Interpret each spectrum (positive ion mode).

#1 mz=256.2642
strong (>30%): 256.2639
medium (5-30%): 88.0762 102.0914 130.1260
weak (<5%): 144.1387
C16H34NO+; most likely C16H33NO as [M+H]+. No structure assigned. (p = 0.93). Retention 7.9 min.
Peaks: 256.2639 C16H34NO+ (precursor); 144.1387 C8H18NO+; 102.0914 C5H12NO+; 88.0762 C4H10NO+

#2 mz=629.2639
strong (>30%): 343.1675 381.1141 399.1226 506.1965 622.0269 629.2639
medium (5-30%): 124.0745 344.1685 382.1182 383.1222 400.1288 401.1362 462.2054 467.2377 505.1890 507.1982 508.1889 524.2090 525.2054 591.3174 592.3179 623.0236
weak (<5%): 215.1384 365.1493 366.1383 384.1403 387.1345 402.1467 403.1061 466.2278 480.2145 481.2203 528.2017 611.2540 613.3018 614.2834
C32H34FN8O5+ fits the precursor and fragments; [M+H]+ of C32H33FN8O5. Structure not assigned. Retention 4.2 min.
Peaks: 629.2639 C32H34FN8O5+ (precursor); 611.2540 C32H32FN8O4+; 528.2017 C27H26N7O5+; 525.2054 C29H26FN6O3+; 467.2377 C28H28FN6+

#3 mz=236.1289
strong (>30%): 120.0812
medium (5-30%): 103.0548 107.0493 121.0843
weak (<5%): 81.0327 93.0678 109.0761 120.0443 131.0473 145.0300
[M+H]+, C13H17NO3, CCCC(=O)NC(Cc1ccccc1)C(=O)O, Phe-C4:0 [level 2]. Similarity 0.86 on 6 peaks. Retention 4.0 min.
Peaks: 120.0812 C8H10N+ phenylalanine immonium; 107.0493 C7H7O+; 103.0548 C8H7+

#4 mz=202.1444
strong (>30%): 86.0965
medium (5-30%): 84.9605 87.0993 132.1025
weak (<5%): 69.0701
C10H20NO3+; most likely C10H19NO3 as [M+H]+. No structure assigned. Class: Carboxylic acids and derivatives. (p = 0.98). Retention 3.8 min.
Peaks: 132.1025 C6H14NO2+; 86.0965 C5H12N+

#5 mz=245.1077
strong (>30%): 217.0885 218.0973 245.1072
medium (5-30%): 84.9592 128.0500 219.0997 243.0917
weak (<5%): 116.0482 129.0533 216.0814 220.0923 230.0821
C17H13N2+; most likely C17H12N2 as [M+H]+. No structure assigned. (p = 0.98). Retention 4.1 min.
Peaks: 245.1072 C17H13N2+ (precursor); 218.0973 C16H12N+; 217.0885 C16H11N+•; 216.0814 C16H10N+; 128.0500 C9H6N+

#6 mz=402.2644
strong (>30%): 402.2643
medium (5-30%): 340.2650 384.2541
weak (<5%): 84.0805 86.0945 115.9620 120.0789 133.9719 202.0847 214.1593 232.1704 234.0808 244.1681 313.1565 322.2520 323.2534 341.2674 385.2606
C24H36NO4+; most likely C24H35NO4 as [M+H]+. No structure assigned. (p = 0.85). Retention 3.6 min.
Peaks: 402.2643 C24H36NO4+ (precursor); 385.2606 C24H35NO3+•; 384.2541 C24H34NO3+; 340.2650 C23H34NO+; 322.2520 C20H34O3+•; 232.1704 C15H22NO+; 214.1593 C15H20N+; 84.0805 C5H10N+

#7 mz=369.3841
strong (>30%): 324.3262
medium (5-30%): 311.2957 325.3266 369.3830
Composition C23H49N2O+; not identified further. (p = 1.00). Retention 7.3 min.
Peaks: 369.3830 C23H49N2O+ (precursor); 324.3262 C21H42NO+
Chance of each structure for C23H48N2O [M+H]+: Stearamidopropyl dimethylamine, CCCCCCCCCCCCCCCCCC(=O)NCCCN(C)C: 21%; N-[3-(dimethylamino)propyl]-16-methylheptadecanamide, CC(C)CCCCCCCCCCCCCCC(=O)NCCCN(C)C: 12%; something else: 67%

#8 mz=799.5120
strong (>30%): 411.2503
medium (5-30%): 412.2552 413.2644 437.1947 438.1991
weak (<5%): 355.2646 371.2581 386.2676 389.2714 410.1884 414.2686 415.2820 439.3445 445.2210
Composition C48H72NaO8+; not identified further. (p = 1.00). Retention 5.9 min.
Peaks: 437.1947 C24H30NaO6+; 411.2503 C24H36NaO4+

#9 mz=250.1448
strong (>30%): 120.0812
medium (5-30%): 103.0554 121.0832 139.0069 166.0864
Composition C14H20NO3+; not identified further. Class: Carboxylic acids and derivatives. (p = 1.00). Retention 4.4 min.
Peaks: 166.0864 C9H12NO2+; 120.0812 C8H10N+; 103.0554 C8H7+

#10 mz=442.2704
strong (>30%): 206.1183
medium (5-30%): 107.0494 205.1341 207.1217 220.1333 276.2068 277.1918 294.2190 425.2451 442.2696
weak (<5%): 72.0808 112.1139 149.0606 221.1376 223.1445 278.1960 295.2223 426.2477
C25H36N3O4+; most likely C25H35N3O4 as [M+H]+. No structure assigned. Class: Phenols. (p = 0.88). Retention 3.2 min.
Peaks: 442.2696 C25H36N3O4+ (precursor); 425.2451 C25H33N2O4+; 294.2190 C16H28N3O2+; 277.1918 C16H25N2O2+; 276.2068 C16H26N3O+; 220.1333 C13H18NO2+; 206.1183 C12H16NO2+; 205.1341 C12H17N2O+; 149.0606 C9H9O2+; 107.0494 C7H7O+; 72.0808 C4H10N+
Chance of each structure for C25H35N3O4 [M+H]+: NCCCCN(CCCNC(=O)CCc1ccc(O)cc1)C(=O)CCc1ccc(O)cc1 (in silico): 11%; O=C(CCc1ccc(O)cc1)NCCCCNCCCNC(=O)CCc1ccc(O)cc1 (in silico): 5%; something else: 84%

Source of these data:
Organism: Acinonyx jubatus
MS platform: maXis
Preparation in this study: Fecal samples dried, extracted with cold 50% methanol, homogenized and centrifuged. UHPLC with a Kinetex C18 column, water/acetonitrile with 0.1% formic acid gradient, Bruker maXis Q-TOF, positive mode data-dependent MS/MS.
Sample metadata: method: C18 UHPLC, maXis Q-TOF, positive mode; material: feces; treatment: diet transition phase 2; extract: 50% methanol
Dataset: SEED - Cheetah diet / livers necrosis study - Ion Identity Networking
Keywords: cheetah, liver, diet, food, fecal
